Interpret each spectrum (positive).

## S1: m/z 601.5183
strong (20-100%) | 67.055 [C5H7+], 69.070 [C5H9+], 81.070 [C6H9+], 83.086 [C6H11+], 93.070 [C7H9+], 95.086 [C7H11+], 97.102 [C7H13+], 109.102 [C8H13+], 121.102 [C9H13+], 123.117 [C9H15+], 135.117 [C10H15+], 601.520 [C39H69O4+ precursor]
weak (0-20%) | 55.055 [C4H7+], 57.070 [C4H9+], 71.086 [C5H11+], 79.054 [C6H7+], 91.055 [C7H7+], 91.954, 105.070 [C8H9+], 107.086 [C8H11+], 111.117 [C8H15+], 119.086 [C9H11+], 133.102 [C10H13+], 137.133 [C10H17+], 147.118 [C11H15+], 149.132 [C11H17+], 263.238 [C18H31O+], 265.254 [C18H33O+]
-> C39H69O4+; most likely C39H70O5 as [M+H-H2O]+. No structure assigned. (p = 0.90). It comes off at 19.6 min. Energy setting: 27.5.

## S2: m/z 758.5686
strong (20-100%) | 184.074 [C5H15NO4P+]
weak (0-20%) | 54.998, 86.097 [C5H12N+], 91.950
-> Lipid PC 34:2 (C42H80NO8P, [M+H]+); chains and positions are not fixed. (p = 0.91). It comes off at 19.6 min. Energy setting: 27.5.

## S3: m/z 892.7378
strong (20-100%) | 67.055 [C5H7+], 69.070 [C5H9+], 81.070 [C6H9+], 83.086 [C6H11+], 91.054 [C7H7+], 91.948, 91.953, 95.086 [C7H11+], 97.102 [C7H13+], 105.070 [C8H9+], 109.102 [C8H13+], 111.117 [C8H15+], 121.102 [C9H13+], 123.117 [C9H15+], 131.086 [C10H11+], 133.101 [C10H13+], 177.080 [C10H11NO2+•], 215.181 [C16H23+], 257.192 [C18H25O+], 601.523 [C39H69O4+]
-> Composition C57H98NO6+; not identified further. (p = 0.94). It comes off at 19.6 min. Energy setting: 27.5.

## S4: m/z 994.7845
strong (20-100%) | 69.070 [C5H9+], 79.055 [C6H7+], 81.070 [C6H9+], 83.086 [C6H11+], 91.055 [C7H7+], 91.951, 93.070 [C7H9+], 95.086 [C7H11+], 97.102 [C7H13+], 105.070 [C8H9+], 107.086 [C8H11+], 109.101 [C8H13+], 117.071 [C9H9+], 119.086 [C9H11+], 121.102 [C9H13+], 131.086 [C10H11+], 133.102 [C10H13+], 135.117 [C10H15+], 143.086 [C11H11+], 145.102 [C11H13+], 159.117 [C12H15+], 171.118 [C13H15+], 185.133 [C14H17+], 201.164 [C15H21+], 339.290 [C21H39O3+], 649.522 [C43H69O4+]
weak (0-20%) | 129.070 [C10H9+], 173.133 [C13H17+]
-> Ion formula probably C65H104NO6+. It comes off at 19.6 min. Energy setting: 27.5.

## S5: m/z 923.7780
strong (20-100%) | 67.055 [C5H7+], 69.070 [C5H9+], 79.055 [C6H7+], 81.070 [C6H9+], 82.073, 83.086 [C6H11+], 91.055 [C7H7+], 93.070 [C7H9+], 95.086 [C7H11+], 96.089, 105.070 [C8H9+], 107.086 [C8H11+], 109.102 [C8H13+], 119.086 [C9H11+], 121.102 [C9H13+], 123.117 [C9H15+], 133.102 [C10H13+], 135.117 [C10H15+], 147.117 [C11H15+], 203.180 [C15H23+], 204.184, 337.274 [C21H37O3+], 338.278, 339.280 [C23H35N2+], 600.508, 601.512 [C38H67NO4+•], 602.516 [C38H68NO4+], 625.512 [C40H67NO4+•]
-> Composition C58H103N2O6+; not identified further. This ion alone may not settle the call. (p = 0.97). It comes off at 19.7 min. Energy setting: 27.5.

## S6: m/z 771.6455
strong (20-100%) | 467.411, 771.650 [C47H88NaO6+ precursor]
weak (0-20%) | 57.070 [C4H9+], 67.055 [C5H7+], 69.070 [C5H9+], 71.086 [C5H11+], 81.070 [C6H9+], 83.086 [C6H11+], 85.102 [C6H13+], 91.950, 95.086 [C7H11+], 97.102 [C7H13+], 109.102 [C8H13+], 123.118 [C9H15+], 153.155, 183.175 [C12H23O+], 211.206 [C14H27O+], 265.253 [C18H33O+], 489.395, 515.408 [C31H56NaO4+], 517.420, 521.458, 543.441 [C33H60NaO4+], 549.490, 571.469 [C35H64NaO4+], 608.707
-> C47H88NaO6+; most likely C47H88O6 as [M+Na]+. No structure assigned. (p = 0.97). It comes off at 19.6 min. Energy setting: 27.5.

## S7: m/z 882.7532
strong (20-100%) | 67.055 [C5H7+], 69.070 [C5H9+], 81.070 [C6H9+], 83.086 [C6H11+], 93.070 [C7H9+], 95.086 [C7H11+], 107.086 [C8H11+], 109.102 [C8H13+], 121.102 [C9H13+], 123.117 [C9H15+], 135.117 [C10H15+], 149.134 [C11H17+], 263.240 [C18H31O+], 585.489 [C38H65O4+], 587.505 [C38H67O4+], 597.487 [C39H65O4+], 599.509 [C39H67O4+]
weak (0-20%) | 79.055 [C6H7+], 91.055 [C7H7+], 91.949, 97.102 [C7H13+], 105.071 [C8H9+], 133.102 [C10H13+], 137.134 [C10H17+], 147.118 [C11H15+], 161.134 [C12H17+], 163.149 [C12H19+], 175.149 [C13H19+]
-> [M+NH4]+ of TG 53:6, C56H96O6 (rule-based lipid annotation). It comes off at 19.6 min. Energy setting: 27.5.

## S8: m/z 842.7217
strong (20-100%) | 67.055 [C5H7+], 69.070 [C5H9+], 71.086 [C5H11+], 81.070 [C6H9+], 83.086 [C6H11+], 85.101 [C6H13+], 91.950, 93.070 [C7H9+], 95.086 [C7H11+], 97.101 [C7H13+], 109.102 [C8H13+], 121.102 [C9H13+], 123.117 [C9H15+], 135.117 [C10H15+], 233.191 [C16H25O+], 521.459 [C33H61O4+], 545.459 [C35H61O4+], 569.458 [C37H61O4+], 575.506 [C37H67O4+]
weak (0-20%) | 79.055 [C6H7+], 105.070 [C8H9+], 107.086 [C8H11+], 119.086 [C9H11+], 133.102 [C10H13+], 149.133 [C11H17+], 239.238 [C16H31O+], 263.238 [C18H31O+], 313.275 [C19H37O3+]
-> Lipid: TG 50:5 (C53H92O6, [M+NH4]+). Sum composition; the individual chains are not resolved. It comes off at 19.6 min. Energy setting: 27.5.

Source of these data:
MS platform: Thermo Q Exactive Orbitrap
Sample metadata: run type: pooled QC; chromatography: Reversed phase; Thermo Acclaim C30 (150 x 2.1mm,3um); material: Blood (plasma)
Data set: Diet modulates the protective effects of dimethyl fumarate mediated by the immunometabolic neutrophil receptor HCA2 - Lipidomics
